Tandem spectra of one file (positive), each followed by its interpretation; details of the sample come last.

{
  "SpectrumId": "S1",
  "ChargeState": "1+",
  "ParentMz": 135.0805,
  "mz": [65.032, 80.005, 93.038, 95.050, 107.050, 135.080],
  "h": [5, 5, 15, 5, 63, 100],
  "ion": ["", "", "", "C6H7O+ (C3H4 lost)", "C7H7O+ (C2H4 lost)", "C9H11O+ (precursor)"]
}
The ion is C9H11O+. RT 4.0 min.
Ranked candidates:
  1-phenoxypropan-2-ol, CC(O)COc1ccccc1 as [M+H-H2O]+: 0.15
  anol, CC=Cc1ccc(O)cc1 as [M+H]+: 0.05
  none of these: 0.80

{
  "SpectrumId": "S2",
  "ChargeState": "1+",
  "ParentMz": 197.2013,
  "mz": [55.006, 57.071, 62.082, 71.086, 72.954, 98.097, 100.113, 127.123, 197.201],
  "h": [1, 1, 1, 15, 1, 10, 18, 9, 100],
  "ion": ["", "C4H9+", "", "C5H11+", "", "C6H12N+ (C6H13N lost)", "C6H14N+ (C6H11N lost)", "C7H15N2+ (C5H10 lost)", "C12H25N2+ (precursor)"]
}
The ion is C12H25N2+. RT 4.0 min.

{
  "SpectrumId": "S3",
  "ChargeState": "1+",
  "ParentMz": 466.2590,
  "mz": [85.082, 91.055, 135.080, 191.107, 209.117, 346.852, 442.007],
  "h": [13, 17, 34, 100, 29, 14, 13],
  "ion": ["", "C7H7+", "C9H11O+", "C12H15O2+", "", "", ""]
}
Ion C28H36NO5+, likely [M+NH4]+ of C28H32O5; structure open. Likely class: Benzene and substituted derivatives. RT 4.0 min.
Ranked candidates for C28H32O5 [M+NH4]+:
  CC(C)(c1ccc(OCC(O)COCc2ccccc2)cc1)c1ccc(OCC2CO2)cc1 (in silico): 0.19
  none of these: 0.81

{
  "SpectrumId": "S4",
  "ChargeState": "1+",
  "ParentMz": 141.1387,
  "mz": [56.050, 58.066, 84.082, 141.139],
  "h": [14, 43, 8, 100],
  "ion": ["C3H6N+ (C5H11N lost)", "C3H8N+ (C5H9N lost)", "C5H10N+ (C3H7N lost)", "C8H17N2+ (precursor)"]
}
The ion is C8H17N2+. RT 4.0 min.

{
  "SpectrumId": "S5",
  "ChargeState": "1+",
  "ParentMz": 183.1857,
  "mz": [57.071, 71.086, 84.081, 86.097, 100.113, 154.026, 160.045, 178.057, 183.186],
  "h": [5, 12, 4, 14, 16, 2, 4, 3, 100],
  "ion": ["C4H9+", "C5H11+", "C5H10N+ (C6H13N lost)", "C5H12N+ (C6H11N lost)", "C6H14N+ (C5H9N lost)", "", "", "", "C11H23N2+ (precursor)"]
}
The ion is C11H23N2+. RT 4.0 min.

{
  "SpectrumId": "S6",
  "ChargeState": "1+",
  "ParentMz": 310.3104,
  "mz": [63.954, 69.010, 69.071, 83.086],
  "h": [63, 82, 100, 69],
  "ion": ["", "", "C5H9+", "C6H11+"]
}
The ion is C20H40NO+. RT 4.0 min.

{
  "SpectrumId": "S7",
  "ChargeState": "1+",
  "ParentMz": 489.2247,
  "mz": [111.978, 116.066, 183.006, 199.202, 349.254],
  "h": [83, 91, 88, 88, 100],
  "ion": ["", "", "", "", "C25H33O+"]
}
Ion C28H34NaO6+, likely [M+Na]+ of C28H34O6; structure open. Likely class: Benzene and substituted derivatives. This ion alone may not settle the call. RT 4.1 min.

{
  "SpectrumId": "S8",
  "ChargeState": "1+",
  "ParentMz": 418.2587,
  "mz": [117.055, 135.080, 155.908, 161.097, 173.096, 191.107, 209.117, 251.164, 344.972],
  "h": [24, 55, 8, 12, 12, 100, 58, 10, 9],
  "ion": ["C5H9O3+", "C9H11O+", "", "C11H13O+", "C12H13O+", "C12H15O2+", "C12H17O3+", "C15H23O3+", ""]
}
Ion C24H36NO5+, likely [M+NH4]+ of C24H32O5; structure open. Likely class: Benzene and substituted derivatives. RT 4.1 min.
Ranked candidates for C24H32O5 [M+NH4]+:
  CCCOCC(O)COc1ccc(C(C)(C)c2ccc(OCC3CO3)cc2)cc1: 0.27
  CC(C)OCC(O)COc1ccc(C(C)(C)c2ccc(OCC3CO3)cc2)cc1 (in silico): 0.16
  none of these: 0.57

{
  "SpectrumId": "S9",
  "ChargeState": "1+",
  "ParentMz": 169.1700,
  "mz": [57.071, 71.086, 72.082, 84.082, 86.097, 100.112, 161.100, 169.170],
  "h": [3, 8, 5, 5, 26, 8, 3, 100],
  "ion": ["C4H9+", "C5H11+ (C5H10N2 lost)", "C4H10N+ (C6H11N lost)", "C5H10N+ (C5H11N lost)", "C5H12N+ (C5H9N lost)", "C6H14N+ (C4H7N lost)", "", "C10H21N2+ (precursor)"]
}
The ion is C10H21N2+. RT 4.1 min.

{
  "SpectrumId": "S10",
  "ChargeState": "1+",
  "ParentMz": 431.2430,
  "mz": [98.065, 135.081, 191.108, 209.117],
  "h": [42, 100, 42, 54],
  "ion": ["", "C9H11O+", "C12H15O2+", "C12H17O3+"]
}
The ion is C25H35O6+. RT 4.1 min.

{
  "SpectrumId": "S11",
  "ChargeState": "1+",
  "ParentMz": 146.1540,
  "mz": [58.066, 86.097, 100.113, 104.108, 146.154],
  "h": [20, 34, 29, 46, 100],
  "ion": ["C3H8N+ (C5H12O lost)", "C5H12N+ (C3H8O lost)", "C6H14N+ (C2H6O lost)", "C5H14NO+ (C3H6 lost)", "C8H20NO+ (precursor)"]
}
Ion C8H20NO+, likely [M+H]+ of C8H19NO; structure open. Likely class: Organonitrogen compounds. RT 4.1 min.
Ranked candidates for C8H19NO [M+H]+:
  N-ethyl-N-propylpropan-1-amine oxide, CCC[N+]([O-])(CC)CCC: 0.31
  CCCC[N+](C)([O-])CCC (in silico): 0.06
  none of these: 0.63

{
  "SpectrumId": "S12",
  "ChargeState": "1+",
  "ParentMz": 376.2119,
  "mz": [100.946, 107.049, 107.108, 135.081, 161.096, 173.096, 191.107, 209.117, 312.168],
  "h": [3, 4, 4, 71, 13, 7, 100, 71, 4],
  "ion": ["", "", "", "C9H11O+", "C11H13O+", "C12H13O+", "C12H15O2+ from *C(C)(C)c1ccc(OCC2CO2)cc1", "C12H17O3+ from *C(C)(C)c1ccc(OCC(O)CO)cc1", ""]
}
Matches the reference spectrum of Bisphenol A (2,3-dihydroxypropyl) glycidyl ether. Formula C21H26O5, ion [M+NH4]+, structure CC(C)(c1ccc(OCC(O)CO)cc1)c1ccc(OCC2CO2)cc1. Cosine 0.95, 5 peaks. RT 4.1 min.

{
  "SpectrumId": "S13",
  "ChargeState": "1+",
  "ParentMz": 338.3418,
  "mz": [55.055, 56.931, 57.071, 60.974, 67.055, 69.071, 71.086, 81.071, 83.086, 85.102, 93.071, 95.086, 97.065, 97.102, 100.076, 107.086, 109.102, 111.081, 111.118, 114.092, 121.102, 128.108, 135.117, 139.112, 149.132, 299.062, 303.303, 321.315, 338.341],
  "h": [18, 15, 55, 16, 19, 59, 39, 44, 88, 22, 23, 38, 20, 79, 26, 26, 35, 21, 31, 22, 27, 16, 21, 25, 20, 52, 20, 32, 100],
  "ion": ["C4H7+", "", "C4H9+", "", "C5H7+", "C5H9+", "C5H11+", "C6H9+", "C6H11+", "C6H13+", "C7H9+", "C7H11+", "C6H9O+", "C7H13+", "C5H10NO+", "C8H11+", "C8H13+", "C7H11O+", "C8H15+", "C6H12NO+", "C9H13+", "C7H14NO+", "C10H15+", "C9H15O+", "C11H17+", "", "", "C22H41O+ (NH3 lost)", "C22H44NO+ (precursor)"]
}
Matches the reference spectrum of FA 22:1 amide: C22H43NO, ion [M+H]+. (fatty acid amide). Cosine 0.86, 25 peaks. RT 4.1 min.

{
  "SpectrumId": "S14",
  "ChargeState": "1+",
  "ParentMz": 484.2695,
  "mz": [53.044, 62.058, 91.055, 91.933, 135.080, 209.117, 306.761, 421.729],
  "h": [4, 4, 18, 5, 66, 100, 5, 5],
  "ion": ["", "", "C7H7+", "", "C9H11O+", "C12H17O3+", "", ""]
}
Ion C28H38NO6+, likely [M+NH4]+ of C28H34O6; structure open. Likely class: Benzene and substituted derivatives. RT 4.1 min.
Ranked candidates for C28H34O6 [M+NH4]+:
  CC(C)(c1ccc(OCC(O)CO)cc1)c1ccc(OCC(O)COCc2ccccc2)cc1 (in silico): 0.22
  none of these: 0.78

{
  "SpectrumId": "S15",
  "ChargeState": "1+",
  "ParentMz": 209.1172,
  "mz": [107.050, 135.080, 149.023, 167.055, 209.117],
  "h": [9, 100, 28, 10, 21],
  "ion": ["C7H7O+", "C9H11O+ (C3H6O2 lost)", "", "", "C12H17O3+ (precursor)"]
}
The ion is C12H17O3+. Possibly formed in the source. RT 4.1 min.

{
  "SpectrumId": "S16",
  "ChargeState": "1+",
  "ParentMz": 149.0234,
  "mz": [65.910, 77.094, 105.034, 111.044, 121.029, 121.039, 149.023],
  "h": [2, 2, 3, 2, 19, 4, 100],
  "ion": ["", "", "C7H5O+ (CO2 lost)", "", "C7H5O2+ (CO lost)", "", "C8H5O3+ (precursor)"]
}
The ion is C8H5O3+. RT 4.1 min.

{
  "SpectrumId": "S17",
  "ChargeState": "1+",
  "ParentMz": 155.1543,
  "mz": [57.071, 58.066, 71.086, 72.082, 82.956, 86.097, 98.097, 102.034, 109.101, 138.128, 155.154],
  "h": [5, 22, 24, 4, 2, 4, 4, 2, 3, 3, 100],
  "ion": ["C4H9+ (C5H10N2 lost)", "C3H8N+ (C6H11N lost)", "C5H11+ (C4H8N2 lost)", "C4H10N+ (C5H9N lost)", "", "C5H12N+ (C4H7N lost)", "C6H12N+ (C3H7N lost)", "", "C8H13+ (CH6N2 lost)", "C9H16N+ (NH3 lost)", "C9H19N2+ (precursor)"]
}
Ion C9H19N2+, likely [M+H]+ of C9H18N2; structure open. RT 4.1 min.

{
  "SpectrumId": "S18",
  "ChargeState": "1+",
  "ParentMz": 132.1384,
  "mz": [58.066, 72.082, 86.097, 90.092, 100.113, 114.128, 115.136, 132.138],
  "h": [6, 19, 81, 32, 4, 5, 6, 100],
  "ion": ["C3H8N+ (C4H10O lost)", "C4H10N+ (C3H8O lost)", "C5H12N+ (C2H6O lost)", "C4H12NO+ (C3H6 lost)", "C6H14N+ (CH4O lost)", "C7H16N+ (H2O lost)", "", "C7H18NO+ (precursor)"]
}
The ion is C7H18NO+. Likely class: Organonitrogen compounds. RT 4.1 min.

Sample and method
Species: Homo sapiens
Mass spectrometer: Thermo Scientific Q Exactive Orbitrap
This injection: method: lipidomics positive mode; time: 12 months after transplantation; treatment: intracerebroventricular transplantation of allogeneic neural stem cells; clinical group: secondary progressive multiple sclerosis; material: cerebrospinal fluid; time group: FU12
Project: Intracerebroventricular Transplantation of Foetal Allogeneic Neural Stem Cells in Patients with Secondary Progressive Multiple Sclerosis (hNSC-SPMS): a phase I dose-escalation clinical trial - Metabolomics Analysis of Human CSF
